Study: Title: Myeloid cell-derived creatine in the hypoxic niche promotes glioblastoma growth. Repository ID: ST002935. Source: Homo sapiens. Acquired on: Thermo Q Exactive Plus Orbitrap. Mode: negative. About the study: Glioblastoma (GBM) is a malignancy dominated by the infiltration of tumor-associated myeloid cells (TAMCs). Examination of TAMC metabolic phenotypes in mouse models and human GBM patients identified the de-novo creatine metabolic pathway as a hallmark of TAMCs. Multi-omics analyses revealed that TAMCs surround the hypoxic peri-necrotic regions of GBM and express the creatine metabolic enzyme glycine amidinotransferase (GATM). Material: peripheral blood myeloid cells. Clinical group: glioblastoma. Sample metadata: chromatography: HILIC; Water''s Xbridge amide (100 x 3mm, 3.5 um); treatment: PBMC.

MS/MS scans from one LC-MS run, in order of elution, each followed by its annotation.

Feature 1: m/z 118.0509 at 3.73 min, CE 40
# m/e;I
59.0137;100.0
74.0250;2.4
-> Likely formula C4H9NO3 ([M-H]-, ion C4H8NO3-). Class: Carboxylic acids and derivatives. Estimated probability 0.95.
Chance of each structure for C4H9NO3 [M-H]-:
- threonine, CC(O)C(N)C(=O)O 44%
- N-hydroxy-N-(2-hydroxyethyl)acetamide, CC(=O)N(O)CCO 9%
- .gamma.-Amino-.beta.-hydroxybutyric acid, NCC(O)CC(=O)O 8%
- N-ethoxy-N-hydroxyacetamide, CCON(O)C(C)=O 8%
- N-hydroxy-N-(1-hydroxyethyl)acetamide, CC(=O)N(O)C(C)O 5%
- other 26%

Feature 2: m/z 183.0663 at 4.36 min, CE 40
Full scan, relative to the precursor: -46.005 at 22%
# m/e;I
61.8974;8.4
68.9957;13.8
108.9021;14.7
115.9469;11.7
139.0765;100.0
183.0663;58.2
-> Composition C9H11O4-; not identified further. Estimated probability 0.99.

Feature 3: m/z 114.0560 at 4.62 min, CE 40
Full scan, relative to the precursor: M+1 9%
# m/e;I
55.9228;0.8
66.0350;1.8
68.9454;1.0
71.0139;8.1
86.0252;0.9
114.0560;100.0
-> Likely formula C5H9NO2 ([M-H]-, ion C5H8NO2-). Estimated probability 0.90.
Chance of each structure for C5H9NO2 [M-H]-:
- 2-aminocyclobutane-1-carboxylic acid, NC1CCC1C(=O)O 14%
- other 86%

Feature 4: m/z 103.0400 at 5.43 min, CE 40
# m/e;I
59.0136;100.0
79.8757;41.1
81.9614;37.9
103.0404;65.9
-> Composition C4H7O3-; not identified further. Estimated probability 1.00.

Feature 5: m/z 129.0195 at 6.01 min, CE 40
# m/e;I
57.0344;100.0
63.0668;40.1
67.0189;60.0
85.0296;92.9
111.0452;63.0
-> Likely formula C5H6O4 ([M-H]-, ion C5H5O4-). Estimated probability 0.91.
Chance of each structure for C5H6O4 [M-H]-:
- 2,5-dioxopentanoic acid, O=CCCC(=O)C(=O)O 37%
- Acetylpyruvic acid, CC(=O)CC(=O)C(=O)O 19%
- O=C1CCC(C(=O)O)O1 7%
- other 37%

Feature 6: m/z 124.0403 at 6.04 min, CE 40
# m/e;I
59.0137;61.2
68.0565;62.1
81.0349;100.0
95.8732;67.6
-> Composition C6H6NO2-; not identified further. Estimated probability 0.97.

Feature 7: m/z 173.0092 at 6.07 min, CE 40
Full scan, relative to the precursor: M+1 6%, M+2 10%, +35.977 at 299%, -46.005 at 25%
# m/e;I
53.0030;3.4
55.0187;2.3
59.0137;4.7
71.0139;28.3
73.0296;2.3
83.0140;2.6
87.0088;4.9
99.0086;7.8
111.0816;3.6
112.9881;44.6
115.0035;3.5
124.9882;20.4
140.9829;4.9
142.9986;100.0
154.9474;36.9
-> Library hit: Dehydroascorbic acid; C6H6O6; [M-H]-; C1(=O)C(=O)C(=O)OC1C(O)CO. Belongs to Organoheterocyclic compounds / Lactones.

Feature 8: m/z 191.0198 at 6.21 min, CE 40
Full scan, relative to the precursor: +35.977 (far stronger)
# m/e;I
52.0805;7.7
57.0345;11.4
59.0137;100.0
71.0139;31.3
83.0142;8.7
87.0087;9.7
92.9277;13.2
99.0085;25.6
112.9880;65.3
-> Likely formula C6H8O7 ([M-H]-, ion C6H7O7-). Estimated probability 0.86.
Chance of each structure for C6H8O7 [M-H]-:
- O=C1OC(C(O)CO)C(O)=C1OO 7%
- 5-[(1S)-1,2-dihydroxyethyl]-3,3-dihydroxyoxolane-2,4-dione, O=C1OC(C(O)CO)C(=O)C1(O)O 7%
- dehydroascorbate (bicyclic form), O=C1OC2C(O)COC2(O)C1(O)O 5%
- 5-[(1S)-1,2-dihydroxyethyl]-3,4,5-trihydroxyfuran-2-one, O=C1OC(O)(C(O)CO)C(O)=C1O 4%
- O=C1OC(C(O)CO)C(O)(O)C1=O (in silico) 3%
- other 74%

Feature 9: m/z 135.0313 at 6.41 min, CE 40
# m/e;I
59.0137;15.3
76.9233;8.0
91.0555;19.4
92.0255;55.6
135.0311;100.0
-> Composition C5H3N4O-; not identified further. Estimated probability 1.00.

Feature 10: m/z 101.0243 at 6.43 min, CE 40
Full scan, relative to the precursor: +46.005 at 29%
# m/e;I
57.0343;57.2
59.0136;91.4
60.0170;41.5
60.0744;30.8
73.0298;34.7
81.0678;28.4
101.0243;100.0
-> Composition C4H5O3-; not identified further. Estimated probability 1.00.

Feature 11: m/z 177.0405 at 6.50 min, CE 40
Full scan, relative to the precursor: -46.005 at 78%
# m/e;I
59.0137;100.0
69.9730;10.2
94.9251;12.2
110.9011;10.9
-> Composition C6H9O6-; not identified further. Estimated probability 0.99.

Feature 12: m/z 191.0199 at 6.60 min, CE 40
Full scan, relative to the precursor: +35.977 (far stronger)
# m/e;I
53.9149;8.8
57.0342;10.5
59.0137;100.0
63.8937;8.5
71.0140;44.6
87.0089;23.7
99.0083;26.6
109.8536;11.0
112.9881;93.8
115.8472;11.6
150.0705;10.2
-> Likely formula C6H8O7 ([M-H]-, ion C6H7O7-). Estimated probability 0.85.
Chance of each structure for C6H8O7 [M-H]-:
- O=C1OC(C(O)CO)C(O)=C1OO 6%
- 5-[(1S)-1,2-dihydroxyethyl]-3,3-dihydroxyoxolane-2,4-dione, O=C1OC(C(O)CO)C(=O)C1(O)O 6%
- dehydroascorbate (bicyclic form), O=C1OC2C(O)COC2(O)C1(O)O 5%
- 5-[(1S)-1,2-dihydroxyethyl]-3,4,5-trihydroxyfuran-2-one, O=C1OC(O)(C(O)CO)C(O)=C1O 4%
- O=C1OC(C(O)CO)C(O)(O)C1=O (in silico) 3%
- other 76%

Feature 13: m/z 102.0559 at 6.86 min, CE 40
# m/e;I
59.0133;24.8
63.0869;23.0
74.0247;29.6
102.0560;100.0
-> Likely formula C4H9NO2 ([M-H]-, ion C4H8NO2-). Estimated probability 0.92.
Chance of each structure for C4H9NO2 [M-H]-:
- N-Ethylglycine, CCNCC(=O)O 34%
- 3-amino-2-hydroxybutanal, CC(N)C(O)C=O 3%
- other 63%

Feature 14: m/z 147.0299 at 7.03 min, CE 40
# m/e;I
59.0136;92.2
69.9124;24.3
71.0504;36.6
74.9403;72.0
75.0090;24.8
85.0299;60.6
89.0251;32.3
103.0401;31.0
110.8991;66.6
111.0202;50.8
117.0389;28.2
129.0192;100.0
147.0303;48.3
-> Composition C5H7O5-; not identified further. Estimated probability 1.00.

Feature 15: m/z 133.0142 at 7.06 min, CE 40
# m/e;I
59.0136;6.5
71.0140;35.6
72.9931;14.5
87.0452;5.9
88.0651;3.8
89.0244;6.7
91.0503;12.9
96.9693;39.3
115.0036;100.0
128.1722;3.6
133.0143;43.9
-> Composition C4H5O5-; not identified further. Estimated probability 1.00.

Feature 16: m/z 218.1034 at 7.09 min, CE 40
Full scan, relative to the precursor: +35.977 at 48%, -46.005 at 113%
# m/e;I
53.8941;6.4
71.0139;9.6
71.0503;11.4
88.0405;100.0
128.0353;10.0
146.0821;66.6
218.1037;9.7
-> Composition C9H16NO5-; not identified further. Class: Organooxygen compounds. Estimated probability 1.00.

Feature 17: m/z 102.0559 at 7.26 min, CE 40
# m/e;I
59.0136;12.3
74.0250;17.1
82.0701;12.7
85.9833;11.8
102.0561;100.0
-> Likely formula C4H9NO2 ([M-H]-, ion C4H8NO2-). Estimated probability 0.91.
Chance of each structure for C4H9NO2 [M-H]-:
- N-Ethylglycine, CCNCC(=O)O 18%
- other 82%

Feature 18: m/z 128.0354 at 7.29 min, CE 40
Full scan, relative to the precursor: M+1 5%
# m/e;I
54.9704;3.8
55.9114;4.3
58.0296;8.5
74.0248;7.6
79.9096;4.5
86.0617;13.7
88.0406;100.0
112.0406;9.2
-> Tentative composition C5H6NO3-. Estimated probability 0.51.

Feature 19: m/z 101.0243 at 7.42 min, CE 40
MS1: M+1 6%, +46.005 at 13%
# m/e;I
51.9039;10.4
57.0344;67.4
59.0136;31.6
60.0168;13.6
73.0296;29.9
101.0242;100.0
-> Composition C4H5O3-; not identified further. Estimated probability 1.00.

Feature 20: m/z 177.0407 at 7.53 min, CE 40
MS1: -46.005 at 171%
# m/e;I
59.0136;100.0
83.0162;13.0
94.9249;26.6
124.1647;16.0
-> Composition C6H9O6-; not identified further. Estimated probability 0.92.

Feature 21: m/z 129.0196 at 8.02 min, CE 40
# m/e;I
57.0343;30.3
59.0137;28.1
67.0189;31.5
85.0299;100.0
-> Composition C5H5O4-; not identified further. Estimated probability 0.97.
Chance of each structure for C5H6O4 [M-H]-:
- O=C1CCC(C(=O)O)O1 14%
- 2-methyl-4-oxooxetane-2-carboxylic acid, CC1(C(=O)O)CC(=O)O1 4%
- other 82%

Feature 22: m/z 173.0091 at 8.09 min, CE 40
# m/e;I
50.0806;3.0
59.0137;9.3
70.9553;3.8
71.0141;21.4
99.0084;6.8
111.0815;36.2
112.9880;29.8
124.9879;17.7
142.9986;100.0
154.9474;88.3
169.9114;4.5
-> Composition C6H5O6-; not identified further. Class: Lactones. Estimated probability 1.00.
